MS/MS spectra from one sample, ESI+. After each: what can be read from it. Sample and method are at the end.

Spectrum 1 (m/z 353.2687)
69.0699 69 (C5H9+) / 81.0699 52 (C6H9+) / 83.0855 55 (C6H11+) / 95.0855 86 (C7H11+) / 97.0648 46 (C6H9O+) / 107.0855 39 (C8H11+) / 109.1012 100 (C8H13+) / 121.1012 58 / 123.0804 83 / 123.1168 57 / 137.0961 38 / 153.1274 39 (C10H17O+) / 202.0777 42 / 353.2689 41 (precursor)
Call: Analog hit: FA 18:1;O2 | [M+H-H2O]+ | delta +56.0262 | +C3H4O. Ion formula C21H37O4+. The link is tentative. Elutes at 593 s.

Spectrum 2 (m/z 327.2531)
69.0699 57 (C5H9+) / 81.0699 84 (C6H9+) / 83.0855 67 (C6H11+) / 85.1012 68 (C6H13+) / 95.0855 100 (C7H11+) / 97.0647 44 (C6H9O+) / 107.0854 50 (C8H11+) / 109.1011 93 (C8H13+) / 113.0960 81 / 121.1011 50 / 123.0804 72 / 123.1168 50 / 202.0777 76 / 327.2532 73 (precursor)
Call: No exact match. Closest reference: MG 18:1 ([M+H]+ 357.2999), shifted by -30.0470 (-C2H6). So [M+H]+ of C19H34O4. The scaffold is a hypothesis. Elutes at 569 s.

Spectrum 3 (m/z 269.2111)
69.0699 74 (C5H9+) / 81.0699 38 (C6H9+) / 83.0855 51 (C6H11+) / 95.0855 60 (C7H11+) / 107.0855 34 (C8H11+) / 109.1011 100 (C8H13+) / 113.0596 29 (C6H9O2+) / 121.1011 46 / 123.0804 60 / 123.1168 71 / 135.1168 35 (C10H15+) / 165.0910 31 / 202.0777 31 / 251.2005 37 (C16H27O2+ (H2O lost))
Call: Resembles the [M+H-H2O]+ spectrum of FA 16:1 (m/z 237.2213); the precursor differs by +O2. That gives C16H29O3+. Treat the relationship as a lead only. Elutes at 606 s.

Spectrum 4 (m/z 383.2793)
69.0699 40 (C5H9+) / 83.0855 28 (C6H11+) / 95.0855 40 (C7H11+) / 109.1011 100 (C8H13+) / 111.1168 25 (C8H15+) / 121.1011 36 / 123.0804 36 / 123.1168 26 / 137.0961 58 / 155.1067 32 (C9H15O2+) / 202.0777 50 / 319.2632 42 (C21H35O2+ (CH2O2 + H2O lost)) / 329.2476 38 (C22H33O2+ (3 H2O lost)) / 347.2581 53 (C22H35O3+ (2 H2O lost))
Call: The ion is C22H39O5+. Elutes at 576 s.

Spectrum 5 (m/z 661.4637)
81.0699 4 (C6H9+) / 95.0855 5 (C7H11+) / 97.0648 6 (C6H9O+) / 99.0440 4 (C5H7O2+) / 109.1011 4 (C8H13+) / 123.0416 8 (C5H6F3+) / 123.0804 5 / 124.1120 4 (C8H14N+) / 197.0784 3 (C8H12F3O2+) / 202.0777 9 / 261.1807 3 / 313.2738 12 / 499.4107 39 / 661.4633 100 (precursor)
Call: Best formula C31H64F3N4O5P as [M+H]+; not identified further. Elutes at 564 s.

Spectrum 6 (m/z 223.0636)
69.0699 43 (C5H9+) / 95.0855 56 (C7H11+) / 107.0855 74 (C8H11+) / 109.1011 66 (C8H13+) / 113.0596 53 (C6H9O2+) / 119.0855 50 / 121.1011 71 / 123.0804 100 / 147.1168 61 / 163.1117 51 / 165.1274 50 / 177.1274 55 / 202.0777 44 / 223.0637 49 (precursor)
Call: The ion is C8H15O5S+. May be an in-source fragment. Elutes at 608 s.

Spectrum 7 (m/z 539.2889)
71.0855 49 (C5H11+) / 73.0284 40 (C3H5O2+) / 81.0699 38 (C6H9+) / 83.0855 38 (C6H11+) / 95.0855 56 (C7H11+) / 109.0284 53 (C6H5O2+) / 109.1011 38 (C8H13+) / 111.0440 51 (C6H7O2+) / 127.0389 43 (C6H7O3+) / 191.0009 43 (C6H7O5S+) / 202.0777 48 / 239.2369 65 (C16H31O+) / 313.2739 50 (C19H37O3+) / 539.2882 100 (precursor)
Call: The ion is C25H47O10S+. Another ion of the same compound would help confirm this. Elutes at 598 s.

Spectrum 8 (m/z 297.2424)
69.0699 34 (C5H9+) / 83.0855 21 (C6H11+) / 95.0855 41 (C7H11+) / 107.0855 21 (C8H11+) / 109.1011 89 (C8H13+) / 121.1011 24 / 123.1168 32 / 125.0597 23 (C7H9O2+) / 137.0961 44 / 139.1117 24 (C9H15O+) / 149.1325 44 (C11H17+) / 261.2213 21 (C18H29O+ (2 H2O lost)) / 265.1798 27 / 279.2318 100 (C18H31O2+ (H2O lost))
Call: Level 3: related to FA 16:1, with +C2H2O (+42.0106 Da). Formula C18H32O3, [M+H]+. The link is tentative. Elutes at 589 s.

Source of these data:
Source given for the study: environmental samples
Material: algae extract
Extract: PPL solid-phase extraction
Method: laboratory 19
Study: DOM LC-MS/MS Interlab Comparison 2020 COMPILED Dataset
